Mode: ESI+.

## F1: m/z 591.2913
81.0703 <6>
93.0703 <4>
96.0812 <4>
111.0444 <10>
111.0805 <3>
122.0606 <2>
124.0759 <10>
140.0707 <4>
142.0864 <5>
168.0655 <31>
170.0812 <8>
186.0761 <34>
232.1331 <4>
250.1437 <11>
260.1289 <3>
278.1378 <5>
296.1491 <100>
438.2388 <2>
Composition C30H43N2O10+; not identified further. Class: Carboxylic acids and derivatives. It comes off at 3.3 min.
Peak assignments: 296.1491 = C15H22NO5+; 250.1437 = C14H20NO3+; 232.1331 = C14H18NO2+; 186.0761 = C8H12NO4+; 170.0812 = C8H12NO3+; 168.0655 = C8H10NO3+; 142.0864 = C7H12NO2+; 124.0759 = C7H10NO+; 111.0444 = C6H7O2+; 81.0703 = C6H9+

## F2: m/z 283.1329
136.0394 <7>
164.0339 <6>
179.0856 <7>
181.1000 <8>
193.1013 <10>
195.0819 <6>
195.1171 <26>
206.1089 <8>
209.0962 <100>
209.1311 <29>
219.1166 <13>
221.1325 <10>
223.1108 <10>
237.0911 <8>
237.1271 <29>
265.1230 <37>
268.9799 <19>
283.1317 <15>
Composition C18H19O3+; not identified further. It comes off at 3.3 min.
Peak assignments: 283.1317 = precursor; 265.1230 = C18H17O2+ (H2O lost); 237.1271 = C17H17O+ (CH2O2 lost); 237.0911 = C16H13O2+ (C2H6O lost); 221.1325 = C17H17+ (CH2O3 lost); 219.1166 = C17H15+ (CH2O2 + H2O lost); 209.0962 = C15H13O+ (C3H6O2 lost); 195.1171 = C15H15+ (C3H4O3 lost); 193.1013 = C15H13+ (C3H6O3 lost); 179.0856 = C14H11+

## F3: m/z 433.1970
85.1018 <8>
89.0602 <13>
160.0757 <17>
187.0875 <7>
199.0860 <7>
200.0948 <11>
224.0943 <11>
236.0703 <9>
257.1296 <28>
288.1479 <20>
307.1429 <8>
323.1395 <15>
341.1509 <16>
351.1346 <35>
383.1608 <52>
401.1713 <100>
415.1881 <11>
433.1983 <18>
C22H29N2O7+; most likely C22H28N2O7 as [M+H]+. No structure assigned. It comes off at 3.3 min.
Peak assignments: 433.1983 = precursor; 415.1881 = C22H27N2O6+ (H2O lost); 401.1713 = C21H25N2O6+ (CH4O lost); 383.1608 = C21H23N2O5+ (CH6O2 lost); 351.1346 = C20H19N2O4+ (C2H10O3 lost); 341.1509 = C19H21N2O4+ (C3H8O3 lost); 323.1395 = C19H19N2O3+; 288.1479 = C16H20N2O3+•; 257.1296 = C15H17N2O2+; 236.0703 = C15H10NO2+; 224.0943 = C14H12N2O+•; 200.0948 = C12H12N2O+•; 199.0860 = C12H11N2O+; 187.0875 = C11H11N2O+; 160.0757 = C10H10NO+; 89.0602 = C4H9O2+; 85.1018 = C6H13+

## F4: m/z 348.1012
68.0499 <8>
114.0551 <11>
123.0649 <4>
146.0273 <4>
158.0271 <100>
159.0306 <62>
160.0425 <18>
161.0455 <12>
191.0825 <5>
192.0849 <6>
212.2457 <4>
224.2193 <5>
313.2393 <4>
C16H18N3O4S+; most likely C16H17N3O4S as [M+H]+. No structure assigned. Class: Lactams. It comes off at 3.5 min.
Peak assignments: 192.0849 = C11H14NS+; 191.0825 = C10H11N2O2+; 160.0425 = C6H10NO2S+; 158.0271 = C6H8NO2S+; 146.0273 = C5H8NO2S+; 114.0551 = C5H8NO2+; 68.0499 = C4H6N+
Ranked candidates for C16H17N3O4S [M+H]+: 0.12 CC1CSC(C2NC(=O)C(c3ccccc3)NC2=O)N=C1C(=O)O; 0.88 other

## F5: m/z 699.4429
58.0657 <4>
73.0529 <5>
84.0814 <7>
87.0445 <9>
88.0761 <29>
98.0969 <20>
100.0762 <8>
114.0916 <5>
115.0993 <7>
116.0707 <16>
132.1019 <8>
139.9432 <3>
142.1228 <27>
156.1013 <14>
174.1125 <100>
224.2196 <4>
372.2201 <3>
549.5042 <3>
Level 2: C36H62N2O11 | [M+H]+ | COC1C(O)CC(=O)OC(C)CC=CC=CC(OC2CCC(N(C)C)C(C)O2)C(C)CC(CC=O)C1OC1OC(C)C(O)C(N(C)C)C1O No standard was run, so an isomer is possible. It comes off at 3.5 min.
Peak assignments: 174.1125 = C8H16NO3+ from *C1OC(C)C(O)C(N(C)C)C1O; 156.1013 = C8H14NO2+; 142.1228 = C8H16NO+ from *C1CCC(N(C)C)C(C)O1; 132.1019 = C6H14NO2+; 116.0707 = C5H10NO2+; 114.0916 = C6H12NO+; 100.0762 = C5H10NO+; 98.0969 = C6H12N+; 88.0761 = C4H10NO+; 84.0814 = C5H10N+

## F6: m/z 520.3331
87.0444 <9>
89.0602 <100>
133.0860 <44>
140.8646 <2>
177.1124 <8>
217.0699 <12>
C22H46O12, [M+NH4]+: undecaethylene glycol or an isomer (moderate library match). OCCOCCOCCOCCOCCOCCOCCOCCOCCOCCOCCO. Compound class: Organic oxygen compounds / Organooxygen compounds. It comes off at 3.5 min.
Peak assignments: 177.1124 = C8H17O4+; 133.0860 = C6H13O3+; 89.0602 = C4H9O2+; 87.0444 = C4H7O2+

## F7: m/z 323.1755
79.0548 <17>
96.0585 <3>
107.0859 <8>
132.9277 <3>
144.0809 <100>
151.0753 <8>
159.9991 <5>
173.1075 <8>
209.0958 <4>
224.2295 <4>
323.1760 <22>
Composition C20H23N2O2+; not identified further. It comes off at 3.6 min.
Peak assignments: 323.1760 = precursor; 173.1075 = C11H13N2+; 151.0753 = C9H11O2+; 144.0809 = C10H10N+; 107.0859 = C8H11+; 79.0548 = C6H7+

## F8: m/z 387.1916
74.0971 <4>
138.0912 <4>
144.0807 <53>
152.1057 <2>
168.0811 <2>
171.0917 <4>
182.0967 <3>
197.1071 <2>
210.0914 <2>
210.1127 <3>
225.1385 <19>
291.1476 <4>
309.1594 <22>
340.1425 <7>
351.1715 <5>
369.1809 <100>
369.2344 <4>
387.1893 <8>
C21H27N2O5+; most likely C21H26N2O5 as [M+H]+. No structure assigned. It comes off at 3.6 min.
Peak assignments: 387.1893 = precursor; 369.1809 = C21H25N2O4+ (H2O lost); 351.1715 = C21H23N2O3+ (2 H2O lost); 309.1594 = C19H21N2O2+ (C2H6O3 lost); 225.1385 = C15H17N2+; 144.0807 = C10H10N+; 138.0912 = C8H12NO+; 74.0971 = C4H12N+

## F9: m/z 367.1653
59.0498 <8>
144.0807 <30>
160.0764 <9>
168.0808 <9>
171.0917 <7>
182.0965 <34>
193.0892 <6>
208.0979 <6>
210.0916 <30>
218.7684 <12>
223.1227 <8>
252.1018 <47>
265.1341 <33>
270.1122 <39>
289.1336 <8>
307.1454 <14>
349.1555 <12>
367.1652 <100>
C21H23N2O4+; most likely C21H22N2O4 as [M+H]+. No structure assigned. It comes off at 3.7 min.
Peak assignments: 367.1652 = precursor; 349.1555 = C21H21N2O3+ (H2O lost); 307.1454 = C19H19N2O2+ (C2H4O2 lost); 289.1336 = C19H17N2O+ (C2H6O3 lost); 270.1122 = C16H16NO3+ (C5H7NO lost); 265.1341 = C17H17N2O+; 252.1018 = C16H14NO2+; 223.1227 = C15H15N2+; 210.0916 = C14H12NO+; 208.0979 = C11H14NO3+; 193.0892 = C14H11N+•; 182.0965 = C13H12N+; 171.0917 = C11H11N2+; 168.0808 = C12H10N+; 160.0764 = C10H10NO+; 144.0807 = C10H10N+; 59.0498 = C3H7O+

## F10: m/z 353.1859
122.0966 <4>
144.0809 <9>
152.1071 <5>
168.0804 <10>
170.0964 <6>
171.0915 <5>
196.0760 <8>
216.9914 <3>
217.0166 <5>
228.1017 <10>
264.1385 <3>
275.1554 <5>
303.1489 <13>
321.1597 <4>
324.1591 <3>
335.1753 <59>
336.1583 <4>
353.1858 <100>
C21H25N2O3+; most likely C21H24N2O3 as [M+H]+. No structure assigned. It comes off at 3.7 min.
Peak assignments: 353.1858 = precursor; 335.1753 = C21H23N2O2+ (H2O lost); 324.1591 = C20H22NO3+ (CH3N lost); 321.1597 = C20H21N2O2+ (CH4O lost); 303.1489 = C20H19N2O+ (CH6O2 lost); 275.1554 = C19H19N2+ (C2H6O3 lost); 264.1385 = C18H18NO+ (C3H7NO2 lost); 228.1017 = C14H14NO2+; 196.0760 = C13H10NO+; 171.0915 = C11H11N2+; 170.0964 = C12H12N+; 168.0804 = C12H10N+; 152.1071 = C9H14NO+; 144.0809 = C10H10N+; 122.0966 = C8H12N+
Ranked candidates for C21H24N2O3 [M+H]+: 0.10 1,2-didehydro-3-hydroxy-2,3-dihydrotabersonine, CCC12C=CCN3CCC4(C(=Nc5ccccc54)C(O)(C(=O)OC)C1)C32; 0.03 CCC12C=CCN3CCc4c([nH]c5ccccc45)C(C(=O)OC)(C1)OC32; 0.87 other

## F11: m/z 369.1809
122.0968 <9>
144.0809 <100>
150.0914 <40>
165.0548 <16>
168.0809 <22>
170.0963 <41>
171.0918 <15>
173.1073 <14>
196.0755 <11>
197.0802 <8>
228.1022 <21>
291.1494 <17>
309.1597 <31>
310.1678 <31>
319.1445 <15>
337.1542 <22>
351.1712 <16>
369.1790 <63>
No annotation. It comes off at 3.9 min.

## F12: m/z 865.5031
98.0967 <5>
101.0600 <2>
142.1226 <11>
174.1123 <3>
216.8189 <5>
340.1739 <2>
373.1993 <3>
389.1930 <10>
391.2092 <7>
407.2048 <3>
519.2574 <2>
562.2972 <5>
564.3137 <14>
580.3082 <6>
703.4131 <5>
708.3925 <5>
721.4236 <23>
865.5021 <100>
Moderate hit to Spiramycin, COC1C(O)CC(=O)OC(C)CC=CC=CC(OC2CCC(N(C)C)C(C)O2)C(C)CC(CC=O)C1OC1OC(C)C(OC2CC(C)(O)C(O)C(C)O2)C(N(C)C)C1O; C43H74N2O14 as [M+Na]+. The formula is firmer than the structure. Belongs to Organic oxygen compounds > Organooxygen compounds. It comes off at 3.9 min.
Peak assignments: 865.5021 = precursor; 721.4236 = C36H62N2NaO11+; 708.3925 = C35H59NNaO12+; 703.4131 = C36H60N2NaO10+; 580.3082 = C28H47NNaO10+; 564.3137 = C28H47NNaO9+; 407.2048 = C20H32NaO7+; 391.2092 = C20H32NaO6+; 174.1123 = C8H16NO3+; 142.1226 = C8H16NO+; 101.0600 = C5H9O2+; 98.0967 = C6H12N+

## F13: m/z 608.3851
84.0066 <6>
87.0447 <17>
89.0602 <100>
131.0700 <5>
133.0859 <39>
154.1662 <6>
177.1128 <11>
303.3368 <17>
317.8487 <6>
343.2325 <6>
C26H54O14, seen as [M+NH4]+; assigned to HO-PEG13-OH, OCCOCCOCCOCCOCCOCCOCCOCCOCCOCCOCCOCCOCCO. Class: Organooxygen compounds. It comes off at 3.9 min.
Peak assignments: 177.1128 = C8H17O4+ from *CCOCCOCCOCCO; 133.0859 = C6H13O3+ from *CCOCCOCCO; 131.0700 = C6H11O3+; 89.0602 = C4H9O2+ from *CCOCCO; 87.0447 = C4H7O2+
Ranked candidates for C26H54O14 [M+NH4]+: 0.95 HO-PEG13-OH, OCCOCCOCCOCCOCCOCCOCCOCCOCCOCCOCCOCCOCCO; 0.05 other

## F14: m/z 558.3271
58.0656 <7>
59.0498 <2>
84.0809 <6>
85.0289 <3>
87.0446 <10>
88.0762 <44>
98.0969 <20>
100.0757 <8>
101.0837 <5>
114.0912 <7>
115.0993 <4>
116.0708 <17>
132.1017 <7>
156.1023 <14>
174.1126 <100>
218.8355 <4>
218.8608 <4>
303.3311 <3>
Composition C28H48NO10+; not identified further. Class: Organooxygen compounds. It comes off at 3.9 min.
Peak assignments: 174.1126 = C8H16NO3+; 156.1023 = C8H14NO2+; 132.1017 = C6H14NO2+; 116.0708 = C5H10NO2+; 114.0912 = C6H12NO+; 100.0757 = C5H10NO+; 98.0969 = C6H12N+; 88.0762 = C4H10NO+; 87.0446 = C4H7O2+; 84.0809 = C5H10N+; 58.0656 = C3H8N+

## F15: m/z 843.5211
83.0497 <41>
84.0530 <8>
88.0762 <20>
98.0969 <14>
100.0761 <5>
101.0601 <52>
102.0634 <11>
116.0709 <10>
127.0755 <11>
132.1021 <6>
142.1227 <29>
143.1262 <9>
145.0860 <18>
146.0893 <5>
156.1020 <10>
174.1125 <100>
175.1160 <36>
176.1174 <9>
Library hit: Spiramycin; C43H74N2O14; [M+H]+; COC1C(O)CC(=O)OC(C)CC=CC=CC(OC2CCC(N(C)C)C(C)O2)C(C)CC(CC=O)C1OC1OC(C)C(OC2CC(C)(O)C(O)C(C)O2)C(N(C)C)C1O. Isomers are not excluded. It comes off at 3.9 min.
Peak assignments: 174.1125 = C8H16NO3+; 156.1020 = C8H14NO2+; 145.0860 = C7H13O3+ from *C1CC(C)(O)C(O)C(C)O1; 142.1227 = C8H16NO+ from *C1CCC(N(C)C)C(C)O1; 132.1021 = C6H14NO2+; 127.0755 = C7H11O2+; 116.0709 = C5H10NO2+; 101.0601 = C5H9O2+; 100.0761 = C5H10NO+; 98.0969 = C6H12N+; 88.0762 = C4H10NO+; 83.0497 = C5H7O+

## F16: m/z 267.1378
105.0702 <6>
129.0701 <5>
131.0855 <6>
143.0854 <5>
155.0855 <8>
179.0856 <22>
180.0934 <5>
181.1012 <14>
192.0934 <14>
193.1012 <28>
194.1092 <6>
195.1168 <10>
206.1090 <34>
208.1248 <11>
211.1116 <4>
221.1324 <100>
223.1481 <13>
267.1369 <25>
Composition C18H19O2+; not identified further. It comes off at 3.9 min.
Peak assignments: 267.1369 = precursor; 223.1481 = C17H19+ (CO2 lost); 221.1324 = C17H17+ (CH2O2 lost); 211.1116 = C15H15O+ (C3H4O lost); 208.1248 = C16H16+•; 206.1090 = C16H14+•; 195.1168 = C15H15+ (C3H4O2 lost); 193.1012 = C15H13+ (C3H6O2 lost); 192.0934 = C15H12+•; 181.1012 = C14H13+ (C4H6O2 lost); 179.0856 = C14H11+ (C4H8O2 lost); 155.0855 = C12H11+; 143.0854 = C11H11+; 131.0855 = C10H11+; 129.0701 = C10H9+; 105.0702 = C8H9+

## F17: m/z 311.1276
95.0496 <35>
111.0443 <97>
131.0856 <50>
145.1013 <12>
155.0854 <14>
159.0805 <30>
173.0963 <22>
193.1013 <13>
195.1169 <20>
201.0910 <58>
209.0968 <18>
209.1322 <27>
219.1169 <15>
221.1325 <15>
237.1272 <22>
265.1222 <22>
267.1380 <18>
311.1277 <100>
Composition C19H19O4+; not identified further. It comes off at 3.9 min.
Peak assignments: 311.1277 = precursor; 267.1380 = C18H19O2+ (CO2 lost); 265.1222 = C18H17O2+ (CH2O2 lost); 237.1272 = C17H17O+ (C2H2O3 lost); 221.1325 = C17H17+ (C2H2O4 lost); 219.1169 = C17H15+ (C2H4O4 lost); 209.1322 = C16H17+; 209.0968 = C15H13O+; 201.0910 = C13H13O2+; 195.1169 = C15H15+; 193.1013 = C15H13+; 173.0963 = C12H13O+; 159.0805 = C11H11O+; 155.0854 = C12H11+; 145.1013 = C11H13+; 131.0856 = C10H11+; 111.0443 = C6H7O2+; 95.0496 = C6H7O+

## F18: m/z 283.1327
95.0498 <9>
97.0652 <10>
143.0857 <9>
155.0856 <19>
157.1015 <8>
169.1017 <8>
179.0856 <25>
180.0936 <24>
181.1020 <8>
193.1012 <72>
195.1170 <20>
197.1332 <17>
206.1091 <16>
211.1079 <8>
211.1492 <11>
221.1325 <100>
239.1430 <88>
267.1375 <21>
Composition C18H19O3+; not identified further. It comes off at 3.9 min.
Peak assignments: 239.1430 = C17H19O+ (CO2 lost); 221.1325 = C17H17+ (CH2O3 lost); 211.1492 = C16H19+ (C2O3 lost); 206.1091 = C16H14+•; 197.1332 = C15H17+ (C3H2O3 lost); 195.1170 = C15H15+ (C3H4O3 lost); 193.1012 = C15H13+ (C3H6O3 lost); 181.1020 = C14H13+; 180.0936 = C14H12+•; 179.0856 = C14H11+; 169.1017 = C13H13+; 157.1015 = C12H13+; 155.0856 = C12H11+; 143.0857 = C11H11+; 97.0652 = C6H9O+; 95.0498 = C6H7O+

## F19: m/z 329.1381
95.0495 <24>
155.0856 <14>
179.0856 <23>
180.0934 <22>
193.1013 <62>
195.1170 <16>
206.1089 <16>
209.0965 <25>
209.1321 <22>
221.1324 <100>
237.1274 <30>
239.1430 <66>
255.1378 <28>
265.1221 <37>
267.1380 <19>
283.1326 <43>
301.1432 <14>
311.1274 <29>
Composition C19H21O5+; not identified further. Class: Prenol lipids. It comes off at 4.0 min.
Peak assignments: 311.1274 = C19H19O4+ (H2O lost); 301.1432 = C18H21O4+ (CO lost); 283.1326 = C18H19O3+ (CH2O2 lost); 267.1380 = C18H19O2+ (CH2O3 lost); 265.1221 = C18H17O2+ (CH2O2 + H2O lost); 255.1378 = C17H19O2+ (C2H2O3 lost); 239.1430 = C17H19O+ (C2H2O4 lost); 237.1274 = C17H17O+ (C2H4O4 lost); 221.1324 = C17H17+; 209.1321 = C16H17+; 209.0965 = C15H13O+; 206.1089 = C16H14+•; 195.1170 = C15H15+; 193.1013 = C15H13+; 180.0934 = C14H12+•; 179.0856 = C14H11+; 155.0856 = C12H11+; 95.0495 = C6H7O+

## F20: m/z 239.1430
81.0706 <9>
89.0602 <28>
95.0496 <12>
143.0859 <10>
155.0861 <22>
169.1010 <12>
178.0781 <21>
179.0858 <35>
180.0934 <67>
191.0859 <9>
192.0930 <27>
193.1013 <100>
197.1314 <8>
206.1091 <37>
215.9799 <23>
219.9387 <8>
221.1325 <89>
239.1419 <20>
Composition C17H19O+; not identified further. It comes off at 4.0 min.
Peak assignments: 239.1419 = precursor; 221.1325 = C17H17+ (H2O lost); 206.1091 = C16H14+•; 193.1013 = C15H13+ (C2H6O lost); 192.0930 = C15H12+•; 191.0859 = C15H11+ (C2H8O lost); 180.0934 = C14H12+•; 179.0858 = C14H11+ (C3H8O lost); 178.0781 = C14H10+•; 169.1010 = C13H13+ (C4H6O lost); 155.0861 = C12H11+ (C5H8O lost); 143.0859 = C11H11+ (C6H8O lost); 95.0496 = C6H7O+; 81.0706 = C6H9+

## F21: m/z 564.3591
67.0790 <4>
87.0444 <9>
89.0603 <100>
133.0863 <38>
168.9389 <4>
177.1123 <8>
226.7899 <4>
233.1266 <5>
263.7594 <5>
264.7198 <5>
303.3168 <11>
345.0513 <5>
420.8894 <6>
C24H50O13, seen as [M+NH4]+; assigned to dodecaethylene glycol, OCCOCCOCCOCCOCCOCCOCCOCCOCCOCCOCCOCCO. It comes off at 4.0 min.
Peak assignments: 177.1123 = C8H17O4+ from *CCOCCOCCOCCO; 133.0863 = C6H13O3+ from *CCOCCOCCO; 89.0603 = C4H9O2+ from *CCOCCO; 87.0444 = C4H7O2+
Ranked candidates for C24H50O13 [M+NH4]+: 0.93 dodecaethylene glycol, OCCOCCOCCOCCOCCOCCOCCOCCOCCOCCOCCOCCO; 0.07 other

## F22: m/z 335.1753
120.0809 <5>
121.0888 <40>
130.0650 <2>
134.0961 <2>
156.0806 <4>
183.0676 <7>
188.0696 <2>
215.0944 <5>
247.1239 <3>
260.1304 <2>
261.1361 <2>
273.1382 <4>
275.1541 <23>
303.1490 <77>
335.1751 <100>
Composition C21H23N2O2+; not identified further. It comes off at 4.0 min.
Peak assignments: 335.1751 = precursor; 303.1490 = C20H19N2O+ (CH4O lost); 275.1541 = C19H19N2+ (C2H4O2 lost); 273.1382 = C19H17N2+ (C2H6O2 lost); 156.0806 = C11H10N+; 121.0888 = C8H11N+•; 120.0809 = C8H10N+
Ranked candidates for C21H22N2O2 [M+H]+: 0.14 C=CC12C=CCN3CCC4(C(=C(C(=O)OC)C1)Nc1ccccc14)C32; 0.86 other

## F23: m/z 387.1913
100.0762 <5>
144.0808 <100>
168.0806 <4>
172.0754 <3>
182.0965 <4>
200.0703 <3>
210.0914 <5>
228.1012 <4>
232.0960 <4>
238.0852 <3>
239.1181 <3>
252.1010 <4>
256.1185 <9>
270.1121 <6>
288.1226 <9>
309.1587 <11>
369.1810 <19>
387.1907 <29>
C21H27N2O5+; most likely C21H26N2O5 as [M+H]+. No structure assigned. It comes off at 4.0 min.
Peak assignments: 387.1907 = precursor; 369.1810 = C21H25N2O4+ (H2O lost); 288.1226 = C16H18NO4+ (C5H9NO lost); 270.1121 = C16H16NO3+; 256.1185 = C12H18NO5+; 210.0914 = C14H12NO+; 182.0965 = C13H12N+; 168.0806 = C12H10N+; 144.0808 = C10H10N+; 100.0762 = C5H10NO+

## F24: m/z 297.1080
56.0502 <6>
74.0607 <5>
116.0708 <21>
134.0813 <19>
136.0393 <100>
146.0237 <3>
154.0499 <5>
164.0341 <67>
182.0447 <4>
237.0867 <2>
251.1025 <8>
Formula C13H16N2O6, ion [M+H]+. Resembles methyl 2-[(3-formamido-2-hydroxybenzoyl)amino]-3-hydroxybutanoate (COC(=O)C(NC(=O)c1cccc(NC=O)c1O)C(C)O) but not peak for peak; possibly an isomer. Compound class: Benzenoids / Benzene and substituted derivatives. It comes off at 4.1 min.
Peak assignments: 251.1025 = C12H15N2O4+ (CH2O2 lost); 237.0867 = C11H13N2O4+ (C2H4O2 lost); 182.0447 = C8H8NO4+; 164.0341 = C8H6NO3+; 154.0499 = C7H8NO3+; 136.0393 = C7H6NO2+; 134.0813 = C5H12NO3+; 116.0708 = C5H10NO2+; 74.0607 = C3H8NO+

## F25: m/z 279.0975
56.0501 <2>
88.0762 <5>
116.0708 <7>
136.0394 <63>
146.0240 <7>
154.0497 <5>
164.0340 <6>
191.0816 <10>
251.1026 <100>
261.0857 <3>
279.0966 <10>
Composition C13H15N2O5+; not identified further. It comes off at 4.2 min.
Peak assignments: 279.0966 = precursor; 251.1026 = C12H15N2O4+ (CO lost); 191.0816 = C10H11N2O2+ (C3H4O3 lost); 164.0340 = C8H6NO3+; 154.0497 = C7H8NO3+; 136.0394 = C7H6NO2+; 116.0708 = C5H10NO2+; 88.0762 = C4H10NO+
Ranked candidates: 0.17 COC(=O)C(NC(=O)c1cccc(NC=O)c1O)C(C)O as [M+H-H2O]+; 0.05 COC(=O)C1N=C(c2cccc(NC=O)c2O)OC1C as [M+H]+ (in silico); 0.03 CC1COC(=O)C1NC(=O)c1cccc(NC=O)c1O as [M+H]+ (in silico); 0.75 other

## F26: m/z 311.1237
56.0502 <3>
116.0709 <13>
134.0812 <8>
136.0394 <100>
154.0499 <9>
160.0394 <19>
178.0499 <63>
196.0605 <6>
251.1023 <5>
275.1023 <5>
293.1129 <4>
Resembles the [M+H]+ spectrum of methyl 2-[(3-formamido-2-hydroxybenzoyl)amino]-3-hydroxybutanoate (COC(=O)C(NC(=O)c1cccc(NC=O)c1O)C(C)O, m/z 297.1081); the precursor differs by +CH2. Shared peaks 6, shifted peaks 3. Likely C14H18N2O6, observed as [M+H]+. Treat the relationship as a lead only. It comes off at 4.2 min.
Peak assignments: 293.1129 = C14H17N2O5+ (H2O lost); 251.1023 = C12H15N2O4+ (C2H4O2 lost); 196.0605 = C9H10NO4+; 178.0499 = C9H8NO3+; 160.0394 = C9H6NO2+; 154.0499 = C7H8NO3+; 136.0394 = C7H6NO2+; 134.0812 = C5H12NO3+; 116.0709 = C5H10NO2+

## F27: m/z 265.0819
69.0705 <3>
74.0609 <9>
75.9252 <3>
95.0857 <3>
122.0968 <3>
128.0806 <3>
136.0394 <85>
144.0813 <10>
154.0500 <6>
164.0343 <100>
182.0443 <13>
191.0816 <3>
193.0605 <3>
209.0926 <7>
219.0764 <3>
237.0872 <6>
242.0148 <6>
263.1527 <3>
C12H13N2O5+; most likely C12H12N2O5 as [M+H]+. No structure assigned. It comes off at 4.2 min.
Peak assignments: 237.0872 = C11H13N2O4+ (CO lost); 209.0926 = C10H13N2O3+ (C2O2 lost); 182.0443 = C8H8NO4+ (C4H5NO lost); 164.0343 = C8H6NO3+; 154.0500 = C7H8NO3+; 144.0813 = C10H10N+; 136.0394 = C7H6NO2+; 74.0609 = C3H8NO+
Ranked candidates: 0.20 Streptomyceamide B, CC1OC(=O)c2cccc(NC=O)c2OC(=O)C1N as [M+H]+; 0.09 CC1OC(=O)C1NC(=O)c1cccc(NC=O)c1O as [M+H]+ (in silico); 0.06 N-(3-formamido-2-hydroxybenzoyl)-l-threonine, CC(O)C(NC(=O)c1cccc(NC=O)c1O)C(=O)O as [M+H-H2O]+; 0.65 other

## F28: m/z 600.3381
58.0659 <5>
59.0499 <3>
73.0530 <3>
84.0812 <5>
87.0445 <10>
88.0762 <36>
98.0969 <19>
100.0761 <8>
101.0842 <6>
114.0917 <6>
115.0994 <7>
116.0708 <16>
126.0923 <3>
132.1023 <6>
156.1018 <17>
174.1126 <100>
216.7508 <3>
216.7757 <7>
Composition C30H50NO11+; not identified further. Class: Organooxygen compounds. It comes off at 4.2 min.
Peak assignments: 174.1126 = C8H16NO3+; 156.1018 = C8H14NO2+; 132.1023 = C6H14NO2+; 116.0708 = C5H10NO2+; 114.0917 = C6H12NO+; 100.0761 = C5H10NO+; 98.0969 = C6H12N+; 88.0762 = C4H10NO+; 87.0445 = C4H7O2+; 84.0812 = C5H10N+; 58.0659 = C3H8N+

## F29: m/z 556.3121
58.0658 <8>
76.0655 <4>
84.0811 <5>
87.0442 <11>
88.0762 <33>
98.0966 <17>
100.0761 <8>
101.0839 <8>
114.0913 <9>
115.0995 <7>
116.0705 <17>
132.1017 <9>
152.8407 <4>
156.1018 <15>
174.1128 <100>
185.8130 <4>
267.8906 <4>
Composition C28H46NO10+; not identified further. Class: Organooxygen compounds. It comes off at 4.3 min.
Peak assignments: 174.1128 = C8H16NO3+; 156.1018 = C8H14NO2+; 132.1017 = C6H14NO2+; 116.0705 = C5H10NO2+; 114.0913 = C6H12NO+; 100.0761 = C5H10NO+; 98.0966 = C6H12N+; 88.0762 = C4H10NO+; 87.0442 = C4H7O2+; 84.0811 = C5H10N+; 58.0658 = C3H8N+

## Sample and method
Instrument: Q Exactive HF
Preparation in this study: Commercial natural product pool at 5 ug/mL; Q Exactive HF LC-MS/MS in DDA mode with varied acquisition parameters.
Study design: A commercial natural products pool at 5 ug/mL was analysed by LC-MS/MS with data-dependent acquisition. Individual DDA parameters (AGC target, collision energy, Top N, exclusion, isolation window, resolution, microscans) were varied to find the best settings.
Run details: material: commercial natural products pool; dose: 5 ug/mL; method: DDA, isotope exclusion off
Data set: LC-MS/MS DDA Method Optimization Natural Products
Tags: Natural compounds, Parameters, DDA
